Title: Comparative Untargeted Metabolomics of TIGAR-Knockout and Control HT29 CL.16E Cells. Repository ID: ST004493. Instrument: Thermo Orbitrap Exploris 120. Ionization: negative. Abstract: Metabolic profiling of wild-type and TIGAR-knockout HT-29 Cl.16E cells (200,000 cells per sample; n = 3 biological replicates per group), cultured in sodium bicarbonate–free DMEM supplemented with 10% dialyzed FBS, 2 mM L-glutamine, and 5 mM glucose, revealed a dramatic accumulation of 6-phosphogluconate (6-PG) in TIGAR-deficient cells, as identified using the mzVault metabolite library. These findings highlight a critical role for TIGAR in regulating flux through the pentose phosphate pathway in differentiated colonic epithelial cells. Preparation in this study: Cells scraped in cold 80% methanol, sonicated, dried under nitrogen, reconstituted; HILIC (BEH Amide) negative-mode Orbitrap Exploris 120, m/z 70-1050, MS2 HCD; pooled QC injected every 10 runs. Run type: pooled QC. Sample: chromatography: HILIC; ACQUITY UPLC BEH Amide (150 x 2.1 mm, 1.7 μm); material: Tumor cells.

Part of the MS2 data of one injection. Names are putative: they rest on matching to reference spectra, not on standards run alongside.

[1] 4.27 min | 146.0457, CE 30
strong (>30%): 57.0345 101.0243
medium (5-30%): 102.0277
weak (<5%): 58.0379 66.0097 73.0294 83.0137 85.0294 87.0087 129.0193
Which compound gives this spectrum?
Ion formula C5H8NO4-; adduct and structure open.
Assigned peaks: m/z 57.0345 C3H5O- | m/z 73.0294 C3H5O2- | m/z 101.0243 C4H5O3-

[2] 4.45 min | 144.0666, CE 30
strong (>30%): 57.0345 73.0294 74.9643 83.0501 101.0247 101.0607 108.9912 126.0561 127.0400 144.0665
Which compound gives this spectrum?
Ion formula C6H10NO3-; adduct and structure open.
Assigned peaks: m/z 57.0345 C3H5O- | m/z 73.0294 C3H5O2- | m/z 83.0501 C5H7O- | m/z 101.0247 C4H5O3- | m/z 101.0607 C5H9O2- | m/z 126.0561 C6H8NO2- | m/z 127.0400 C6H7O3- | m/z 144.0665 C6H10NO3- precursor

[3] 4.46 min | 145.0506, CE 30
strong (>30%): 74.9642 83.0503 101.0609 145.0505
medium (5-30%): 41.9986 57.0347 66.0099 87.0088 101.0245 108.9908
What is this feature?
Ion formula C6H9O4-; adduct and structure open.
Assigned peaks: m/z 57.0347 C3H5O- | m/z 83.0503 C5H7O- | m/z 87.0088 C3H3O3- | m/z 101.0245 C4H5O3- | m/z 101.0609 C5H9O2- | m/z 145.0505 C6H9O4- precursor

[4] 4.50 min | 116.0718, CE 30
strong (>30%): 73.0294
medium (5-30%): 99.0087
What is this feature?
Likely formula C5H11NO2 ([M-H]-, ion C5H10NO2-).
Possible structures for C5H11NO2 [M-H]- (probability): 3-amino-2-methylbutanoic acid, CC(N)C(C)C(=O)O, p=0.46 | 2-methyl-3-(methylamino)propanoic acid, CNCC(C)C(=O)O, p=0.04 | something else, p=0.50
Assigned peaks: m/z 73.0294 C3H5O2-

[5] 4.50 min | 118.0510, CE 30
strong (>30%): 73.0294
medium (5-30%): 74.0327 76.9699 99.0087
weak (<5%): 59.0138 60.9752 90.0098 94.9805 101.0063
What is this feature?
Ion formula C4H8NO3-; adduct and structure open.
Assigned peaks: m/z 73.0294 C3H5O2-

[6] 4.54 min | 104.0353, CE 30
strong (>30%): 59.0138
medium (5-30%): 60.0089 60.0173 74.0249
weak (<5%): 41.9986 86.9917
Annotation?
Likely formula C3H7NO3 ([M-H]-, ion C3H6NO3-).
Assigned peaks: m/z 41.9986 CNO- | m/z 59.0138 C2H3O2- | m/z 60.0089 CH2NO2- | m/z 74.0249 C2H4NO2-

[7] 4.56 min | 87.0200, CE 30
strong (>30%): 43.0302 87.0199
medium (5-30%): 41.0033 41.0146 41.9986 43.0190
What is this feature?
Ion formula C2H3N2O2-; adduct and structure open. Likely class: Carboxylic acids and derivatives.
Assigned peaks: m/z 41.9986 CNO- | m/z 87.0199 C2H3N2O2- precursor

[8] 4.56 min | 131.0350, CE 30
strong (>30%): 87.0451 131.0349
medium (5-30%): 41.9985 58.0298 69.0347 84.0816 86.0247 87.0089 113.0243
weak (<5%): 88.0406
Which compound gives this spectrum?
Ion formula C5H7O4-; adduct and structure open.
Assigned peaks: m/z 69.0347 C4H5O- | m/z 87.0089 C3H3O3- | m/z 87.0451 C4H7O2- | m/z 113.0243 C5H5O3- | m/z 131.0349 C5H7O4- precursor

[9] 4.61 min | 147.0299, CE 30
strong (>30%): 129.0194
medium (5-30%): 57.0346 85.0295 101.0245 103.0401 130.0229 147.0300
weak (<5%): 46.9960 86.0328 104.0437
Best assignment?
Putatively 2-Hydroxyglutaric acid (C5H8O5, [M-H]-): OC(=O)CCC(O)C(=O)O Could also be 3-Hydroxyglutaric acid (O=C(O)CC(O)CC(=O)O). Class: Organic acids and derivatives / Hydroxy acids and derivatives.
Assigned peaks: m/z 57.0346 C3H5O- | m/z 85.0295 C4H5O2- | m/z 101.0245 C4H5O3- | m/z 103.0401 C4H7O3- | m/z 129.0194 C5H5O4- | m/z 147.0300 C5H7O5- precursor

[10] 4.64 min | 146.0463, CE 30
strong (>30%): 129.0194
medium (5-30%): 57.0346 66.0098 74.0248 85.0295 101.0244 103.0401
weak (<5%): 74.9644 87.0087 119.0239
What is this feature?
Ion formula C5H8NO4-; adduct and structure open.
Assigned peaks: m/z 57.0346 C3H5O- | m/z 74.0248 C2H4NO2- | m/z 85.0295 C4H5O2- | m/z 101.0244 C4H5O3- | m/z 103.0401 C4H7O3- | m/z 129.0194 C5H5O4-

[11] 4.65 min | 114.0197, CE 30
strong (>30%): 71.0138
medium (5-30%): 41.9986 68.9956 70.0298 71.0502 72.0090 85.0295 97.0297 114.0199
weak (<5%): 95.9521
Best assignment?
Ion formula C4H4NO3-; adduct and structure open.
Assigned peaks: m/z 41.9986 CNO- | m/z 70.0298 C3H4NO- | m/z 71.0138 C3H3O2- | m/z 72.0090 C2H2NO2- | m/z 114.0199 C4H4NO3- precursor

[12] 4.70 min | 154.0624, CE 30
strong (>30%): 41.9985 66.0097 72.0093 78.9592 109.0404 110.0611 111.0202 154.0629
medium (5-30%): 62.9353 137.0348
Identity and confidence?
Ion formula C6H8N3O2-; adduct and structure open. Likely class: Carboxylic acids and derivatives.
Assigned peaks: m/z 41.9985 CNO- | m/z 72.0093 C2H2NO2- | m/z 109.0404 C5H5N2O- | m/z 111.0202 C4H3N2O2- | m/z 137.0348 C6H5N2O2- | m/z 154.0629 C6H8N3O2- precursor

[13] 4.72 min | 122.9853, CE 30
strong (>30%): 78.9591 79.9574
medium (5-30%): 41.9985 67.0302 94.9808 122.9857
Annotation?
Ion formula C2H4O4P-; adduct and structure open.
Assigned peaks: m/z 78.9591 O3P- | m/z 122.9857 C2H4O4P- precursor

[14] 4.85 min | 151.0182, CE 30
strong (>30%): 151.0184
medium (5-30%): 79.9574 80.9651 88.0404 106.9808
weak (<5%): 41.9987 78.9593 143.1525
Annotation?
Ion formula probably C3H7N2O3S-. Likely class: Organic sulfonic acids and derivatives.
Possible structures for C3H8N2O3S [M-H]- (probability): NC=NCCS(=O)(=O)O (in silico), p=0.15 | something else, p=0.85
Assigned peaks: m/z 41.9987 CNO- | m/z 80.9651 HO3S- | m/z 88.0404 C3H6NO2- | m/z 106.9808 C2H3O3S- | m/z 151.0184 C3H7N2O3S- precursor

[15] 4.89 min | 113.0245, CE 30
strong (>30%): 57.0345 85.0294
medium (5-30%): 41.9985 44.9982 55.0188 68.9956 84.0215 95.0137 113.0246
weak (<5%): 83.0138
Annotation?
Ion formula C5H5O3-; adduct and structure open.
Assigned peaks: m/z 44.9982 CHO2- | m/z 55.0188 C3H3O- | m/z 57.0345 C3H5O- | m/z 85.0294 C4H5O2- | m/z 95.0137 C5H3O2- | m/z 113.0246 C5H5O3- precursor

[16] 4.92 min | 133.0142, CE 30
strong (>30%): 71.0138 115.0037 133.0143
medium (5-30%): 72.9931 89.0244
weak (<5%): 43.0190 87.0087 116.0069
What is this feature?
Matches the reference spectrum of Malic acid. Formula C4H6O5, ion [M-H]-, structure O=C(O)CC(O)C(=O)O. Class: Organic acids and derivatives > Hydroxy acids and derivatives.
Assigned peaks: m/z 43.0190 C2H3O- | m/z 71.0138 C3H3O2- | m/z 72.9931 C2HO3- | m/z 87.0087 C3H3O3- | m/z 89.0244 C3H5O3- | m/z 115.0037 C4H3O4- | m/z 133.0143 C4H5O5- precursor

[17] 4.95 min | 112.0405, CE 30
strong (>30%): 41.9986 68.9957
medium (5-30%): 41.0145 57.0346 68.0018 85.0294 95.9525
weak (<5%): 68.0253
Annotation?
Ion formula C5H6NO2-; adduct and structure open.
Assigned peaks: m/z 41.9986 CNO- | m/z 57.0346 C3H5O- | m/z 85.0294 C4H5O2-

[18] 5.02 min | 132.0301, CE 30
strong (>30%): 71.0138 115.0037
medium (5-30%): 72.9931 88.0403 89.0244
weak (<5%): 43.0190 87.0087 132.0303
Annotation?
Unassigned.

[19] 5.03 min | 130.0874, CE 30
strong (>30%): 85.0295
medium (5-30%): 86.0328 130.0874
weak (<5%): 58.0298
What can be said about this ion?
Ion formula C6H12NO2-; adduct and structure open.
Assigned peaks: m/z 85.0295 C4H5O2- | m/z 130.0874 C6H12NO2- precursor

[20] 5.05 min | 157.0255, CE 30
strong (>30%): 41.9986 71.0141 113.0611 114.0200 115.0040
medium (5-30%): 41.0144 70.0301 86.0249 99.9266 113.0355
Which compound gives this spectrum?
Likely formula C5H6N2O4 ([M-H]-, ion C5H5N2O4-).
Possible structures for C5H6N2O4 [M-H]- (probability): N#CNC(CC(=O)O)C(=O)O (in silico), p=0.14 | 5-carboxymethylhydantoin, O=C(O)CC1NC(=O)NC1=O, p=0.05 | Dihydroorotic acid, O=C(O)C1CC(O)=NC(O)=N1, p=0.03 | something else, p=0.78
Assigned peaks: m/z 41.9986 CNO- | m/z 70.0301 C3H4NO- | m/z 71.0141 C3H3O2- | m/z 86.0249 C3H4NO2- | m/z 113.0355 C4H5N2O2- | m/z 114.0200 C4H4NO3- | m/z 115.0040 C4H3O4-

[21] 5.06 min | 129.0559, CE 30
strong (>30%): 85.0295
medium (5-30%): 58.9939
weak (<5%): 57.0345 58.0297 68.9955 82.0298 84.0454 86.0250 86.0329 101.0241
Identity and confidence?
Ion formula C6H9O3-; adduct and structure open.
Assigned peaks: m/z 85.0295 C4H5O2-

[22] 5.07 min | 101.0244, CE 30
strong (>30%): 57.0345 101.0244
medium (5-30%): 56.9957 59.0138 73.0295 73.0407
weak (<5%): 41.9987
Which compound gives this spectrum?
Ion formula C4H5O3-; adduct and structure open.
Assigned peaks: m/z 57.0345 C3H5O- | m/z 59.0138 C2H3O2- | m/z 73.0295 C3H5O2- | m/z 101.0244 C4H5O3- precursor

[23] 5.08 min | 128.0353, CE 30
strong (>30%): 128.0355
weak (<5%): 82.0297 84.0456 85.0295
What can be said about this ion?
Ion formula C5H6NO3-; adduct and structure open.
Assigned peaks: m/z 82.0297 C4H4NO- | m/z 84.0456 C4H6NO- | m/z 85.0295 C4H5O2- | m/z 128.0355 C5H6NO3- precursor

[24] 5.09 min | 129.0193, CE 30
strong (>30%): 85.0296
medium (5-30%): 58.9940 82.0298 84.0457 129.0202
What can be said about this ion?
Likely formula C5H6O4 ([M-H]-, ion C5H5O4-).
Possible structures for C5H6O4 [M-H]- (probability): Itaconic acid, C=C(CC(=O)O)C(=O)O, p=0.26 | Citraconic acid, CC(=CC(=O)O)C(=O)O, p=0.08 | something else, p=0.66
Assigned peaks: m/z 85.0296 C4H5O2- | m/z 129.0202 C5H5O4- precursor

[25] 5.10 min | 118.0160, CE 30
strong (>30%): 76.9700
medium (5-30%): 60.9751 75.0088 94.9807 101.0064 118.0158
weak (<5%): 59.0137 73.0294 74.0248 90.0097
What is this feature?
Not annotated.

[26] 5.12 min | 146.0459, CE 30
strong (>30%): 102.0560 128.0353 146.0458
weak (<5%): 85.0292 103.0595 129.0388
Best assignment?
C5H9NO4, seen as [M-H]-; assigned to glutamic acid, NC(CCC(=O)O)C(=O)O. Likely class: Carboxylic acids and derivatives.
Possible structures for C5H9NO4 [M-H]- (probability): glutamic acid, NC(CCC(=O)O)C(=O)O, p=0.96 | something else, p=0.04
Assigned peaks: m/z 102.0560 C4H8NO2- | m/z 128.0353 C5H6NO3- | m/z 146.0458 C5H8NO4- precursor

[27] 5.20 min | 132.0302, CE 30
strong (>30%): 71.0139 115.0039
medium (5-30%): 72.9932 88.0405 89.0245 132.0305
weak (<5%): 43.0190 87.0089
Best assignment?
Not annotated.

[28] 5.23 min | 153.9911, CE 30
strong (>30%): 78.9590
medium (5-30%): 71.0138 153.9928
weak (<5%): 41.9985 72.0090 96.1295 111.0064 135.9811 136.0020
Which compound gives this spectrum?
Likely formula C2H6NO5P ([M-H]-, ion C2H5NO5P-).
Possible structures for C2H6NO5P [M-H]- (probability): Phosphonoacetohydroxamic acid, O=C(CP(=O)(O)O)NO, p=0.46 | 2-(phosphonoamino)acetic acid, O=C(O)CNP(=O)(O)O, p=0.06 | phosphono 2-aminoacetate, NCC(=O)OP(=O)(O)O, p=0.05 | (2-amino-2-oxoethyl) dihydrogen phosphate, NC(=O)COP(=O)(O)O, p=0.04 | something else, p=0.39
Assigned peaks: m/z 78.9590 O3P- | m/z 153.9928 C2H5NO5P- precursor

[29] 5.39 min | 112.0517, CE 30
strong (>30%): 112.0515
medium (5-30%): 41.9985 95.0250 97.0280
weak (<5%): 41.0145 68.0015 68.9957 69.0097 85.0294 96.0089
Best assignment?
Likely formula C4H7N3O ([M-H]-, ion C4H6N3O-).
Possible structures for C4H7N3O [M-H]- (probability): Creatinine, CN1CC(=O)NC1=N, p=0.10 | something else, p=0.90
Assigned peaks: m/z 41.9985 CNO- | m/z 95.0250 C4H3N2O- | m/z 97.0280 C3H3N3O-• | m/z 112.0515 C4H6N3O- precursor

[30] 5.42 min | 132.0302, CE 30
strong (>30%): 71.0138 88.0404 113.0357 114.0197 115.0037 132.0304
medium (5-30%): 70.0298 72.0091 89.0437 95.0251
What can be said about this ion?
Ion formula C4H6NO4-; adduct and structure open. Likely class: Carboxylic acids and derivatives.
Assigned peaks: m/z 70.0298 C3H4NO- | m/z 71.0138 C3H3O2- | m/z 72.0091 C2H2NO2- | m/z 88.0404 C3H6NO2- | m/z 114.0197 C4H4NO3- | m/z 115.0037 C4H3O4- | m/z 132.0304 C4H6NO4- precursor

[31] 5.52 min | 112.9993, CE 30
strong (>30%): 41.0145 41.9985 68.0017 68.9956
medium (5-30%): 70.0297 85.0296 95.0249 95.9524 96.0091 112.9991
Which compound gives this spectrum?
Likely formula C3H2N2O3 ([M-H]-, ion C3HN2O3-).
Possible structures for C3H2N2O3 [M-H]- (probability): Parabanic acid, O=C1NC(=O)C(=O)N1, p=0.20 | 5-imino-1,3-oxazolidine-2,4-dione, N=C1OC(=O)NC1=O, p=0.05 | something else, p=0.75
Assigned peaks: m/z 41.9985 CNO- | m/z 68.0017 C2N2O-• | m/z 112.9991 C3HN2O3- precursor

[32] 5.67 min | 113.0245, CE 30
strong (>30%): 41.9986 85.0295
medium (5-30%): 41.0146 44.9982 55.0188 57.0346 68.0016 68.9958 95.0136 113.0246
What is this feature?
Likely formula C5H6O3 ([M-H]-, ion C5H5O3-).
Possible structures for C5H6O3 [M-H]- (probability): CC1=C(O)C(=O)CO1, p=0.20 | 2-hydroxypent-2-enedial, O=CCC=C(O)C=O, p=0.12 | 2-hydroxy-5-methylfuran-3-one, CC1=CC(=O)C(O)O1, p=0.04 | something else, p=0.64
Assigned peaks: m/z 44.9982 CHO2- | m/z 55.0188 C3H3O- | m/z 57.0346 C3H5O- | m/z 85.0295 C4H5O2- | m/z 95.0136 C5H3O2- | m/z 113.0246 C5H5O3- precursor

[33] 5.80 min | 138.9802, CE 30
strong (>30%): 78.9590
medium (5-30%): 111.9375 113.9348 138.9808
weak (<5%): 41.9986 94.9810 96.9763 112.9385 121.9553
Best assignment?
Ion formula C2H4O5P-; adduct and structure open.
Assigned peaks: m/z 78.9590 O3P- | m/z 138.9808 C2H4O5P- precursor

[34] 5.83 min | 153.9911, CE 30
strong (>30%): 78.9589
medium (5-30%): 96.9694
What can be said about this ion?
Likely formula C2H6NO5P ([M-H]-, ion C2H5NO5P-).
Possible structures for C2H6NO5P [M-H]- (probability): Phosphonoacetohydroxamic acid, O=C(CP(=O)(O)O)NO, p=0.25 | phosphono 2-hydroxyethanimidate, N=C(CO)OP(=O)(O)O, p=0.06 | (2-amino-2-oxoethyl) dihydrogen phosphate, NC(=O)COP(=O)(O)O, p=0.06 | something else, p=0.63
Assigned peaks: m/z 78.9589 O3P- | m/z 96.9694 H2O4P-

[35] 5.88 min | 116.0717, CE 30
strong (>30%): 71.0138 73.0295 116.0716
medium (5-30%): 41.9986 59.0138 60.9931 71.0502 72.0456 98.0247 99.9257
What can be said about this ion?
Likely formula C5H11NO2 ([M-H]-, ion C5H10NO2-).
Assigned peaks: m/z 41.9986 CNO- | m/z 59.0138 C2H3O2- | m/z 71.0138 C3H3O2- | m/z 71.0502 C4H7O- | m/z 72.0456 C3H6NO- | m/z 73.0295 C3H5O2- | m/z 116.0716 C5H10NO2- precursor

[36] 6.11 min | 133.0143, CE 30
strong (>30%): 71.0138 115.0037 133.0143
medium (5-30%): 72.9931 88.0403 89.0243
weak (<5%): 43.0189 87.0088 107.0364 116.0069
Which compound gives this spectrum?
[M-H]-, C4H6O5, O=C(O)CC(O)C(=O)O, Malic acid [level 2].
Assigned peaks: m/z 43.0189 C2H3O- | m/z 71.0138 C3H3O2- | m/z 72.9931 C2HO3- | m/z 87.0088 C3H3O3- | m/z 89.0243 C3H5O3- | m/z 115.0037 C4H3O4- | m/z 133.0143 C4H5O5- precursor

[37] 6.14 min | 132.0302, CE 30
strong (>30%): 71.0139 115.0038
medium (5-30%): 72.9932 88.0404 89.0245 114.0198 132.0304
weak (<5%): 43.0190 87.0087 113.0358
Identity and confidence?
No annotation.

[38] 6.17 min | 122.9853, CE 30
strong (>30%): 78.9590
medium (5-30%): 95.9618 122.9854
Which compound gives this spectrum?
Likely formula C2H5O4P ([M-H]-, ion C2H4O4P-).
Possible structures for C2H5O4P [M-H]- (probability): phosphonoacetaldehyde, O=CCP(=O)(O)O, p=0.13 | something else, p=0.87
Assigned peaks: m/z 78.9590 O3P- | m/z 122.9854 C2H4O4P- precursor
